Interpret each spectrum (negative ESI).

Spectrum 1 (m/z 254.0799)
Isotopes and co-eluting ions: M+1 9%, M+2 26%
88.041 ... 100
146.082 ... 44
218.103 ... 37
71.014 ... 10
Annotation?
[M+Cl]- of C9H17NO5: pantothenic acid, CC(C)(CO)C(O)C(=O)NCCC(=O)O. It comes off at 7.5 min. Collision energy 40.
Structure candidates for C9H17NO5 [M+Cl]-, most likely first: pantothenic acid, CC(C)(CO)C(O)C(=O)NCCC(=O)O: 0.97 | not listed: 0.03
Peak assignments: 218.103 C9H16NO5- (HCl lost) | 146.082 C6H12NO3- (piece *NC(=O)C(O)C(C)(C)CO) | 88.041 C3H6NO2- | 71.014 C3H3O2-

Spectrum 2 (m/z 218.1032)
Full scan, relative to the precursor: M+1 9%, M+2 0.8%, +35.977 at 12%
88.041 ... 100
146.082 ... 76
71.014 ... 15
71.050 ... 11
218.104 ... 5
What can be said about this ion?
C9H17NO5, seen as [M-H]-. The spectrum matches pantothenic acid, CC(C)(CO)C(O)C(=O)NCCC(=O)O (MSI level 2). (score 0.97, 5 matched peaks). It comes off at 8.5 min. Collision energy 40.
Peak assignments: 218.104 C9H16NO5- (precursor) | 146.082 C6H12NO3- (piece *NC(=O)C(O)C(C)(C)CO) | 88.041 C3H6NO2- | 71.050 C4H7O- (piece *C(C)(C)CO) | 71.014 C3H3O2-

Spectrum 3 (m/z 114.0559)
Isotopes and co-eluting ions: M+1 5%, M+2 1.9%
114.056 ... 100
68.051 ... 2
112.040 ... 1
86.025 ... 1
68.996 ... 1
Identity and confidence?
Ion formula C5H8NO2-; adduct and structure open. It comes off at 5.9 min. Collision energy 40.
Peak assignments: 114.056 C5H8NO2- (precursor) | 86.025 C3H4NO2- (C2H4 lost) | 68.051 C4H6N- (CH2O2 lost)

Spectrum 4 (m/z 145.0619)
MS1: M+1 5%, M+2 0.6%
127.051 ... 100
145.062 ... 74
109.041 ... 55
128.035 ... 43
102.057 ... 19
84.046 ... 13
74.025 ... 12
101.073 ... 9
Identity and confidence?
Putatively Glutamine (C5H10N2O3, [M-H]-): N=C(O)CCC(N)C(=O)O Ambiguous: Ala-gly (CC(N)C(O)=NCC(=O)O) fits too. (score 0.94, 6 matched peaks). It comes off at 10.6 min. Collision energy 40.
Peak assignments: 145.062 C5H9N2O3- (precursor) | 128.035 C5H6NO3- (NH3 lost) | 127.051 C5H7N2O2- (H2O lost) | 109.041 C5H5N2O- (2 H2O lost) | 101.073 C4H9N2O- (CO2 lost) | 84.046 C4H6NO- (CH3NO2 lost) | 74.025 C2H4NO2- (C3H5NO lost)

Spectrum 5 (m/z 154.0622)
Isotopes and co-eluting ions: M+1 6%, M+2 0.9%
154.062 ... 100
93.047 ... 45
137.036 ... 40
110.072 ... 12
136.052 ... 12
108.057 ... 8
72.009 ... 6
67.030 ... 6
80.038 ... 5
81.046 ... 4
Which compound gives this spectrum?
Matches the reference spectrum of histidine. Formula C6H9N3O2, ion [M-H]-, structure NC(Cc1cnc[nH]1)C(=O)O. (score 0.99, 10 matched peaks). It comes off at 11.0 min. Collision energy 40.
Peak assignments: 154.062 C6H8N3O2- (precursor) | 137.036 C6H5N2O2- (NH3 lost) | 136.052 C6H6N3O- (H2O lost) | 110.072 C5H8N3- (CO2 lost) | 108.057 C5H6N3- (CH2O2 lost) | 93.047 C5H5N2- (CH3NO2 lost) | 81.046 C4H5N2- (piece *Cc1cnc[nH]1) | 80.038 C4H4N2-• | 72.009 C2H2NO2- (C4H6N2 lost) | 67.030 C3H3N2- (C3H5NO2 lost)

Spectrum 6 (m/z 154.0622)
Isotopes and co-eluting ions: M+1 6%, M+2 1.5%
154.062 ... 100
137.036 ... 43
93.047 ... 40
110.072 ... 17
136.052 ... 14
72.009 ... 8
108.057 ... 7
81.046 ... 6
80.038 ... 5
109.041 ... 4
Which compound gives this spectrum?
Putatively histidine (C6H9N3O2, [M-H]-): OC(=O)C(N)Cc1cnc[nH]1. It comes off at 14.6 min. Collision energy 40.
Peak assignments: 154.062 C6H8N3O2- (precursor) | 137.036 C6H5N2O2- (NH3 lost) | 136.052 C6H6N3O- (H2O lost) | 110.072 C5H8N3- (CO2 lost) | 109.041 C5H5N2O- (CH3NO lost) | 108.057 C5H6N3- (CH2O2 lost) | 93.047 C5H5N2- (CH3NO2 lost) | 81.046 C4H5N2- (piece *Cc1cnc[nH]1) | 80.038 C4H4N2-• | 72.009 C2H2NO2- (C4H6N2 lost)

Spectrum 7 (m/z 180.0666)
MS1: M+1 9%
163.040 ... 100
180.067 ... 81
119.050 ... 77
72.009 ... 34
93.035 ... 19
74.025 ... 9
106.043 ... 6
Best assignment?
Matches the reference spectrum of Tyrosine. Formula C9H11NO3, ion [M-H]-, structure c1cc(CC(N)C(=O)O)ccc1O. It comes off at 8.5 min. Collision energy 40.
Peak assignments: 180.067 C9H10NO3- (precursor) | 163.040 C9H7O3- (NH3 lost) | 119.050 C8H7O- (CH3NO2 lost) | 93.035 C6H5O- (piece *c1ccc(O)cc1) | 74.025 C2H4NO2- glycinate | 72.009 C2H2NO2-

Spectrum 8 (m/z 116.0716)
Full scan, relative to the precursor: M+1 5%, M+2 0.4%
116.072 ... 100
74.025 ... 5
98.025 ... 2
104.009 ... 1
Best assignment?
Ion formula C5H10NO2-; adduct and structure open. It comes off at 8.0 min. Collision energy 40.
Peak assignments: 116.072 C5H10NO2- (precursor) | 74.025 C2H4NO2- (C3H6 lost)

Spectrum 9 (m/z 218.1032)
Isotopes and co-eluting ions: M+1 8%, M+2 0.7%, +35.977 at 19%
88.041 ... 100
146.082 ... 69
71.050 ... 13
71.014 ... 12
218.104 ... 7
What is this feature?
Level 2: pantothenic acid | C9H17NO5 | [M-H]- | CC(C)(CO)C(O)C(=O)NCCC(=O)O. It comes off at 7.7 min. Collision energy 40.
Peak assignments: 218.104 C9H16NO5- (precursor) | 146.082 C6H12NO3- (piece *NC(=O)C(O)C(C)(C)CO) | 88.041 C3H6NO2- | 71.050 C4H7O- (piece *C(C)(C)CO) | 71.014 C3H3O2-

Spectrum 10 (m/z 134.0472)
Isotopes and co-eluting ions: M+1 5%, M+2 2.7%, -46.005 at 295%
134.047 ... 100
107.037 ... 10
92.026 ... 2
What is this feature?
Ion formula C5H4N5-; adduct and structure open. It comes off at 6.2 min. Collision energy 40.
Peak assignments: 134.047 C5H4N5- (precursor) | 107.037 C4H3N4- (HCN lost) | 92.026 C4H2N3- (CH2N2 lost)

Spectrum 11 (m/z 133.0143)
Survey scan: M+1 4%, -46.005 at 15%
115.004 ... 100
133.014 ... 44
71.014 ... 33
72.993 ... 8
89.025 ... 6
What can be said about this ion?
[M-H]- of Malic acid (C4H6O5); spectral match. OC(CC(=O)O)C(=O)O. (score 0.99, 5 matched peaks). It comes off at 10.4 min. Collision energy 40.
Peak assignments: 133.014 C4H5O5- (precursor) | 115.004 C4H3O4- (H2O lost) | 89.025 C3H5O3- (CO2 lost) | 72.993 C2HO3- (C2H4O2 lost) | 71.014 C3H3O2- (CH2O3 lost)

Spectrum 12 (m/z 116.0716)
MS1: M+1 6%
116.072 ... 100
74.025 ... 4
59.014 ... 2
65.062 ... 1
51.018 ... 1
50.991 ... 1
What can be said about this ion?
Ion formula C5H10NO2-; adduct and structure open. It comes off at 7.1 min. Collision energy 40.
Peak assignments: 116.072 C5H10NO2- (precursor) | 74.025 C2H4NO2- (C3H6 lost) | 59.014 C2H3O2- (C3H7N lost)

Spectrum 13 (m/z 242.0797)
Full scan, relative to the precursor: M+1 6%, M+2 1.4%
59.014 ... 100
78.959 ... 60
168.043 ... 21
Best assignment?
Ion formula C7H17NO6P-; adduct and structure open. It comes off at 14.8 min. Collision energy 40.
Peak assignments: 168.043 C4H11NO4P- (C3H6O2 lost) | 78.959 O3P- | 59.014 C2H3O2-

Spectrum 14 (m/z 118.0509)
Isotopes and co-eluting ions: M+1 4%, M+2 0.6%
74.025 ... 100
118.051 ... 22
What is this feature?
Ion C4H8NO3-, likely [M-H]- of C4H9NO3; structure open. It comes off at 9.9 min. Collision energy 40.
Structure candidates for C4H9NO3 [M-H]-, most likely first: threonine, CC(O)C(N)C(=O)O: 0.34 | O-methylserine, COCC(N)C(=O)O: 0.05 | not listed: 0.61
Peak assignments: 118.051 C4H8NO3- (precursor) | 74.025 C2H4NO2- (C2H4O lost)

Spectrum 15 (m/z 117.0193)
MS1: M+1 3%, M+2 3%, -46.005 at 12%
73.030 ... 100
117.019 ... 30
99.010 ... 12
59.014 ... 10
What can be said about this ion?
Ion formula C4H5O4-; adduct and structure open. It comes off at 9.7 min. Collision energy 40.
Peak assignments: 117.019 C4H5O4- (precursor) | 73.030 C3H5O2- (CO2 lost) | 59.014 C2H3O2- (C2H2O2 lost)

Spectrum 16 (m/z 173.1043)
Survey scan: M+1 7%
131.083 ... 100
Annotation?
[M-H]- of C6H14N4O2: Arginine, NC(N)=NCCCC(N)C(=O)O. Class: Carboxylic acids and derivatives. It comes off at 17.0 min. Collision energy 40.
Structure candidates for C6H14N4O2 [M-H]-, most likely first: Arginine, NC(N)=NCCCC(N)C(=O)O: 0.92 | not listed: 0.08
Peak assignments: 131.083 C5H11N2O2- (CH2N2 lost)

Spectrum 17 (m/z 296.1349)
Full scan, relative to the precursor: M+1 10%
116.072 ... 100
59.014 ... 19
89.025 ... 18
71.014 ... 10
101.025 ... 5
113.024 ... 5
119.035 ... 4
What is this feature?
Best ion formula, uncertain: C11H22NO8-. It comes off at 8.7 min. Collision energy 40.
Peak assignments: 119.035 C4H7O4- | 116.072 C5H10NO2- | 113.024 C5H5O3- | 101.025 C4H5O3- | 89.025 C3H5O3- | 71.014 C3H3O2- | 59.014 C2H3O2-

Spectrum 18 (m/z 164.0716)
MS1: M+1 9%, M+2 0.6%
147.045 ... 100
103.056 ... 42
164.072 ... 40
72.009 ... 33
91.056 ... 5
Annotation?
[M-H]- of C9H11NO2: Phenylalanine, NC(Cc1ccccc1)C(=O)O. It comes off at 7.6 min. Collision energy 40.
Structure candidates for C9H11NO2 [M-H]-, most likely first: Phenylalanine, NC(Cc1ccccc1)C(=O)O: 0.96 | not listed: 0.04
Peak assignments: 164.072 C9H10NO2- (precursor) | 147.045 C9H7O2- (NH3 lost) | 103.056 C8H7- (CH3NO2 lost) | 91.056 C7H7- (piece *Cc1ccccc1) | 72.009 C2H2NO2- (C7H8 lost)

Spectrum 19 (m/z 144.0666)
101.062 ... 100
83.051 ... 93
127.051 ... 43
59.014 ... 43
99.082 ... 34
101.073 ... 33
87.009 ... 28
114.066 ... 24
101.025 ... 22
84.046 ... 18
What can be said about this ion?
Ion formula C6H10NO3-; adduct and structure open. It comes off at 9.6 min. Collision energy 40.
Peak assignments: 101.062 C5H9O2- (HNCO lost) | 101.025 C4H5O3- (C2H5N lost) | 87.009 C3H3O3- (C3H7N lost) | 84.046 C4H6NO- (C2H4O2 lost) | 83.051 C5H7O- (CH3NO2 lost) | 59.014 C2H3O2- (C4H7NO lost)

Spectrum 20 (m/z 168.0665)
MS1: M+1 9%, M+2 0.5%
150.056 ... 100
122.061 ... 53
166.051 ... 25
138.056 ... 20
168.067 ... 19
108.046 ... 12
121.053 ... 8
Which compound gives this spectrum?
[M-H]- of pyridoxine (C8H11NO3); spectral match. Cc1ncc(CO)c(CO)c1O. It comes off at 5.5 min. Collision energy 40.
Peak assignments: 168.067 C8H10NO3- (precursor) | 150.056 C8H8NO2- (H2O lost) | 138.056 C7H8NO2- (CH2O lost) | 122.061 C7H8NO- (CH2O2 lost) | 108.046 C6H6NO- (C2H4O2 lost)

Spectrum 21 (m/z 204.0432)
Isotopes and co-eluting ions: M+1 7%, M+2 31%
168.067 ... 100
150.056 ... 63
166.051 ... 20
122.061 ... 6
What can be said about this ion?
Ion formula C8H11ClNO3-; adduct and structure open. It comes off at 5.9 min. Collision energy 40.
Structure candidates for C8H11NO3 [M+Cl]-, most likely first: pyridoxine, Cc1ncc(CO)c(CO)c1O: 0.30 | not listed: 0.70
Peak assignments: 168.067 C8H10NO3- (HCl lost) | 150.056 C8H8NO2- (H3ClO lost) | 122.061 C7H8NO- (CH3ClO2 lost)

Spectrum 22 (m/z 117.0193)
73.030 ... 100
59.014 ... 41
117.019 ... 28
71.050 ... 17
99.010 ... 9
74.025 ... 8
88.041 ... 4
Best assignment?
Ion formula C4H5O4-; adduct and structure open. It comes off at 7.5 min. Collision energy 40.
Peak assignments: 117.019 C4H5O4- (precursor) | 73.030 C3H5O2- (CO2 lost) | 59.014 C2H3O2- (C2H2O2 lost)

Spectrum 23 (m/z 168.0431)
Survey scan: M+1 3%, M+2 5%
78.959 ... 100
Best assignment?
Ion C4H11NO4P-, likely [M-H]- of C4H12NO4P; structure open. It comes off at 14.9 min. Collision energy 40.
Structure candidates for C4H12NO4P [M-H]-, most likely first: Demanyl phosphate, CN(C)CCOP(=O)(O)O: 0.36 | (2-amino-2-methylpropyl) dihydrogen phosphate, CC(C)(N)COP(=O)(O)O: 0.05 | 2-aminoethyl ethyl hydrogen phosphate, CCOP(=O)(O)OCCN (in silico): 0.03 | not listed: 0.56
Peak assignments: 78.959 O3P- (C4H11NO lost)

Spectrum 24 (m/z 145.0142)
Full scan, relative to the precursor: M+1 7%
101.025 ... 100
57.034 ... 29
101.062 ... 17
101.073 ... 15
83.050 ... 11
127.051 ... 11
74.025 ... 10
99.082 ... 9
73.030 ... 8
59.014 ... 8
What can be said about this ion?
Ion formula C5H5O5-; adduct and structure open. It comes off at 9.4 min. Collision energy 40.
Peak assignments: 101.025 C4H5O3- (CO2 lost) | 73.030 C3H5O2- (C2O3 lost) | 59.014 C2H3O2- (C3H2O3 lost) | 57.034 C3H5O- (C2O4 lost)

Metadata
Organism: Mus musculus
Instrument: Thermo Q Exactive Orbitrap
Preparation in this study: Organoids washed in PBS, flash-frozen; extracted with 80% methanol and freeze-thaw, speedvac dried, resuspended in 80% acetonitrile; HILIC (XBridge BEH Amide) Q Exactive Orbitrap, polarity switching, m/z 60-900, data-dependent MS2.
Run details: strain: Rx-GFP knock-in EB5 embryonic stem cell line; material: embryonic stem cell derived eye organoids; genotype: wild type; treatment: none (no isotopic labeling); extract: 80% methanol
Study: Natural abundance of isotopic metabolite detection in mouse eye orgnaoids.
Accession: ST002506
